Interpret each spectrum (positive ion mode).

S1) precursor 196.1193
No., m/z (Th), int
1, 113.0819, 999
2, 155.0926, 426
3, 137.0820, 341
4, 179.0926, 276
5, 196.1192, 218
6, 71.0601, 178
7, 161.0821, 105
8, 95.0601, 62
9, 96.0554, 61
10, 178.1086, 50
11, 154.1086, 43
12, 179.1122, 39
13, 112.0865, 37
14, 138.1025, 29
Ion formula C8H14N5O+; adduct and structure open. RT = 704 s

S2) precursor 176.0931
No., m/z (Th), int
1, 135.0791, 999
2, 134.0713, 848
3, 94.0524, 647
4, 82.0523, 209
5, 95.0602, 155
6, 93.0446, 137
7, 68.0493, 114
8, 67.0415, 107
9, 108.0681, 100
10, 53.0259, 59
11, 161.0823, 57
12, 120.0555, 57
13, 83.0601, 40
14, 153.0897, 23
Ion formula C8H10N5+; adduct and structure open. RT = 704 s

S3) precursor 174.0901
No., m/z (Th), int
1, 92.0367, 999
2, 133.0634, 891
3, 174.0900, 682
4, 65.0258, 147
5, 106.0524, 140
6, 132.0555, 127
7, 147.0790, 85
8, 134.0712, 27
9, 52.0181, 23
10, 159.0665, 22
No confident match or formula. RT = 705 s

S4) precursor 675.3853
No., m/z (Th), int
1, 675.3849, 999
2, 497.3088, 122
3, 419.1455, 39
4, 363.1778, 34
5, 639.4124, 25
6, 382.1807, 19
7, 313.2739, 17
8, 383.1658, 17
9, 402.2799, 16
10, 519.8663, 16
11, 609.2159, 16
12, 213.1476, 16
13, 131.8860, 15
Unknown. RT = 706 s

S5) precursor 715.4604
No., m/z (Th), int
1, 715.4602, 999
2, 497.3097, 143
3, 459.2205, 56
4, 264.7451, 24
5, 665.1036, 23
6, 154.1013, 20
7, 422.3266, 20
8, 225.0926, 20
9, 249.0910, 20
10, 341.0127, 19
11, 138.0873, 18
No confident match or formula. RT = 708 s

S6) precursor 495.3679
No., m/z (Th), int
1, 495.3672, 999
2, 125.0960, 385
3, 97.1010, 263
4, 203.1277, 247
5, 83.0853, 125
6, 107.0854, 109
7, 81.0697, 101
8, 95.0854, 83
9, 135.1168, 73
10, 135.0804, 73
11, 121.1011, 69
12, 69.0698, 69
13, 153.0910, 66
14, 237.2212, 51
Ion formula probably C29H51O6+. RT = 708 s

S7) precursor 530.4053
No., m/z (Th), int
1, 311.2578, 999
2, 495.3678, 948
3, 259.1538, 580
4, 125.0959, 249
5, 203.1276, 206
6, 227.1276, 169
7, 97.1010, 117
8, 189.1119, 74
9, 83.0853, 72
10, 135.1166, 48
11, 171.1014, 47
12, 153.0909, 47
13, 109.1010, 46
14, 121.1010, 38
C29H56NO7+; most likely C29H52O7 as [M+NH4]+. No structure assigned. Class: Glycerolipids. RT = 708 s

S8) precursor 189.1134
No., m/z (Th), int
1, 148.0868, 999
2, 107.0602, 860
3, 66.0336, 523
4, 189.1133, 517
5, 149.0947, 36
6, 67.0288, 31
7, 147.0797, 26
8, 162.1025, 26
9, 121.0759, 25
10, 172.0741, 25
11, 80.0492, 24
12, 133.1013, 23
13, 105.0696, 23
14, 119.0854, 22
Ion formula C10H13N4+; adduct and structure open. RT = 709 s

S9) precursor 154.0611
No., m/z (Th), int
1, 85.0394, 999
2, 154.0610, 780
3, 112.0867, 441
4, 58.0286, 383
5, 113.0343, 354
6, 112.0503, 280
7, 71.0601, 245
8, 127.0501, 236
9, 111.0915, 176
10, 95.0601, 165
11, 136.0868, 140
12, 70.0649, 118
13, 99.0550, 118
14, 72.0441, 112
Ion formula C6H8N3O2+; adduct and structure open. RT = 710 s

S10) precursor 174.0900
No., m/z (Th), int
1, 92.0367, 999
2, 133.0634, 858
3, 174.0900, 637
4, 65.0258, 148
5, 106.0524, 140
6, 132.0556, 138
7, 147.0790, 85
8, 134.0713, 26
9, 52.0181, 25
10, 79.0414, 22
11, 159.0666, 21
No confident match or formula. RT = 711 s

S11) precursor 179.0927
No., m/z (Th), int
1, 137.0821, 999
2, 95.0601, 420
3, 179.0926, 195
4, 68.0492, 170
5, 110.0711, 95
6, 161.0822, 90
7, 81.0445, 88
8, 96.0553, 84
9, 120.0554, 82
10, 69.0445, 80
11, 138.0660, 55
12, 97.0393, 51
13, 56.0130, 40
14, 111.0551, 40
Ion formula C8H11N4O+; adduct and structure open. RT = 713 s

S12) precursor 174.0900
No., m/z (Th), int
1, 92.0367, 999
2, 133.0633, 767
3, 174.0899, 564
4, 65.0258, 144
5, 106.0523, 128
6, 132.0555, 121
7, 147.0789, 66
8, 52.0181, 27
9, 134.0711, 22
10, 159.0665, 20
Unassigned. RT = 716 s

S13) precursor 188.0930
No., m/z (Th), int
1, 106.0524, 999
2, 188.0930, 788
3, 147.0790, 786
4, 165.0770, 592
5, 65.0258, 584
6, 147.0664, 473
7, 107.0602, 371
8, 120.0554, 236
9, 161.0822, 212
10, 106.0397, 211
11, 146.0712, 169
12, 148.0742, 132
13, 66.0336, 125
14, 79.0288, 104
Ion formula C9H10N5+; adduct and structure open. RT = 719 s

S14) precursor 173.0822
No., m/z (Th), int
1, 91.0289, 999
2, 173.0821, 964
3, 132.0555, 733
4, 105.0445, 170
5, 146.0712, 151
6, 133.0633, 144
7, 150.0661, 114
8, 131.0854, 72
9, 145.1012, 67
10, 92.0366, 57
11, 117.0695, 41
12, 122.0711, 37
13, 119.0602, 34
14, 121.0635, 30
Ion formula C9H9N4+; adduct and structure open. RT = 719 s

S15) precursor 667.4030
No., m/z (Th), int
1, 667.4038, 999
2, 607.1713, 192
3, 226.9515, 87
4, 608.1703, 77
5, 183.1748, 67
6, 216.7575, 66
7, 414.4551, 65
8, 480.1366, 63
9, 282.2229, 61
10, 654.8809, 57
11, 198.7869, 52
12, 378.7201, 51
No annotation. RT = 720 s

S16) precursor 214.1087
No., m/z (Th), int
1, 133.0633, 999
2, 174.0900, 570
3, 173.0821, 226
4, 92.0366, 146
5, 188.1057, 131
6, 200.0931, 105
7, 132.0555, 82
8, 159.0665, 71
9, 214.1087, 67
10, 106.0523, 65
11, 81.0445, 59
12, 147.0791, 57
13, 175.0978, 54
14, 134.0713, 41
Ion formula C11H12N5+; adduct and structure open. RT = 721 s

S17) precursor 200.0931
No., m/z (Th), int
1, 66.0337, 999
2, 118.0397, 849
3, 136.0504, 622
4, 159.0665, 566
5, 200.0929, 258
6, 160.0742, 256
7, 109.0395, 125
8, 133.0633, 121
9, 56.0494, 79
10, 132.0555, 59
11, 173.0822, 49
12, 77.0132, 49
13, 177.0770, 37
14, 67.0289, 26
Ion formula C10H10N5+; adduct and structure open. RT = 722 s

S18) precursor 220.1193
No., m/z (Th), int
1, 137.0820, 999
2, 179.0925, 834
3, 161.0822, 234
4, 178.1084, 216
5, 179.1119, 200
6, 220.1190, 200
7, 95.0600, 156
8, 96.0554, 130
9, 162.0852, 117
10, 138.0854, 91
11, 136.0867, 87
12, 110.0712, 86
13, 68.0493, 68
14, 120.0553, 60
Ion formula C10H14N5O+; adduct and structure open. This ion alone may not settle the call. RT = 722 s

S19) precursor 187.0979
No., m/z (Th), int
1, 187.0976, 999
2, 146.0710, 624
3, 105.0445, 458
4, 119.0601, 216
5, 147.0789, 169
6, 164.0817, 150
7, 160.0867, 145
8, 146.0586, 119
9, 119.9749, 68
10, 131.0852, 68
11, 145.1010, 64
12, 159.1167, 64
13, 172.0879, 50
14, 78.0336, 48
Ion formula C10H11N4+; adduct and structure open. RT = 722 s

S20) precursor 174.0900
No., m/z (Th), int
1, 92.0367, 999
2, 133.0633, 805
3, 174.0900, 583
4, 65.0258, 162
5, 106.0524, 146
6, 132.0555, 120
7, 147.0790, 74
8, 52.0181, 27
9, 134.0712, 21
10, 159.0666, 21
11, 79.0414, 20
Unassigned. RT = 722 s

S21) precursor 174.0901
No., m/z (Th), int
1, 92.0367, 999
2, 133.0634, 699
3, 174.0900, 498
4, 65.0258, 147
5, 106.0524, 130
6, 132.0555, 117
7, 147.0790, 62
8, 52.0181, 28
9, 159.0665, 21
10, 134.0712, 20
Unassigned. RT = 728 s

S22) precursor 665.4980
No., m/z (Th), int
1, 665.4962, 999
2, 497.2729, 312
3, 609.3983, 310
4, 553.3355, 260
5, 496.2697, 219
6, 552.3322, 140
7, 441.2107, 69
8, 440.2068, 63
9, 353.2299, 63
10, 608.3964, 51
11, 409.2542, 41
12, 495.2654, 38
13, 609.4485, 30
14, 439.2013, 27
Unassigned. RT = 730 s

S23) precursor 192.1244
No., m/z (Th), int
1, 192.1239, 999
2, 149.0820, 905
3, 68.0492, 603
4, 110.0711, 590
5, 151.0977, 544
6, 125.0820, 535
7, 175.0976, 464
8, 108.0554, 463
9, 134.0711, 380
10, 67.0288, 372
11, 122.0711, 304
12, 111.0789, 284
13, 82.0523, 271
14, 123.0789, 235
Ion formula C9H14N5+; adduct and structure open. RT = 730 s

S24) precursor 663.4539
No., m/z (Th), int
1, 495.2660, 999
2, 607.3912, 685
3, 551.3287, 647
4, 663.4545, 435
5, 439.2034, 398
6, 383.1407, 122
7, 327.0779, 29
Tris(2,4-di-tert-butylphenyl)phosphate, C42H63O4P, [M+H]+, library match (level 2). SMILES CC(C)(C)c1ccc(OP(=O)(Oc2ccc(C(C)(C)C)cc2C(C)(C)C)Oc2ccc(C(C)(C)C)cc2C(C)(C)C)c(C(C)(C)C)c1. RT = 732 s

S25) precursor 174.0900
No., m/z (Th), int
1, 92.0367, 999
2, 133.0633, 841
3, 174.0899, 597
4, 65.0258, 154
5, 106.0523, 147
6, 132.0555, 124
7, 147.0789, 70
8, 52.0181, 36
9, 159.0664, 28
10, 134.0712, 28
No annotation. RT = 734 s

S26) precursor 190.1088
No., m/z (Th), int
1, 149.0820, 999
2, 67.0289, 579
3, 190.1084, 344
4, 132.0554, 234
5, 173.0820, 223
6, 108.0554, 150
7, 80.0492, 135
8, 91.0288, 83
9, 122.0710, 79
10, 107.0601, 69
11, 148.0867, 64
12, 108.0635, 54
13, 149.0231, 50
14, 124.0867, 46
Ion formula C9H12N5+; adduct and structure open. RT = 737 s

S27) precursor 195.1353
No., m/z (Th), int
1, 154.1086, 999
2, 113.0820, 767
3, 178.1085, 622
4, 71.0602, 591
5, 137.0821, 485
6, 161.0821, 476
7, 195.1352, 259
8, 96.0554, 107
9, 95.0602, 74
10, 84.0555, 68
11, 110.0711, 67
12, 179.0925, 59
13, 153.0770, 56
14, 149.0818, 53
Ion formula C8H15N6+; adduct and structure open. RT = 737 s

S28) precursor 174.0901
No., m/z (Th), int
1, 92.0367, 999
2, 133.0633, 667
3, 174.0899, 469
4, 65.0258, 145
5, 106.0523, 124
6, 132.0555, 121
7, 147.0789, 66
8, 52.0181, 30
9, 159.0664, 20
No annotation. RT = 740 s

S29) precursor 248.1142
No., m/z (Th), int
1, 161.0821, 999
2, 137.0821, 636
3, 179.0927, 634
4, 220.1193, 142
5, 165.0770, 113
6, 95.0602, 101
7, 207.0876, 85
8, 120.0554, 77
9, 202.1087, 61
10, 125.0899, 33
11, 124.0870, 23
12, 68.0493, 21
Ion formula probably C11H14N5O2+. RT = 740 s

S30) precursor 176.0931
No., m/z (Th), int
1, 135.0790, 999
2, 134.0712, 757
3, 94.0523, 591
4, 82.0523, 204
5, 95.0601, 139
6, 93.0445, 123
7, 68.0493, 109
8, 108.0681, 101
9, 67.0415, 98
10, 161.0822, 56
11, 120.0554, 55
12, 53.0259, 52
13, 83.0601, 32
Ion formula C8H10N5+; adduct and structure open. RT = 741 s

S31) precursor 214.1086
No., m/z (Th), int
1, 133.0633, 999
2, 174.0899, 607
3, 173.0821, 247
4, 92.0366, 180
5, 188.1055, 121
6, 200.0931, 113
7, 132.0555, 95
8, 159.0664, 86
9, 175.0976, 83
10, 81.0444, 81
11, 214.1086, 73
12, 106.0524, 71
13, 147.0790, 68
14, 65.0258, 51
Ion formula C11H12N5+; adduct and structure open. RT = 741 s

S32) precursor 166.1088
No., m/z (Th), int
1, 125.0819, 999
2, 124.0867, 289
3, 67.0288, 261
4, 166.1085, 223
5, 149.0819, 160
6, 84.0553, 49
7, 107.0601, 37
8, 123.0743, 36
Ion formula C7H12N5+; adduct and structure open. RT = 742 s

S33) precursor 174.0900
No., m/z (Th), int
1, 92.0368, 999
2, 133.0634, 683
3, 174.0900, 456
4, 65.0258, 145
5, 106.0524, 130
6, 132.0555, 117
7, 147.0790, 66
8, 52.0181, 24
Not annotated. RT = 745 s

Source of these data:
MS platform: Orbitrap Fusion Lumos
Study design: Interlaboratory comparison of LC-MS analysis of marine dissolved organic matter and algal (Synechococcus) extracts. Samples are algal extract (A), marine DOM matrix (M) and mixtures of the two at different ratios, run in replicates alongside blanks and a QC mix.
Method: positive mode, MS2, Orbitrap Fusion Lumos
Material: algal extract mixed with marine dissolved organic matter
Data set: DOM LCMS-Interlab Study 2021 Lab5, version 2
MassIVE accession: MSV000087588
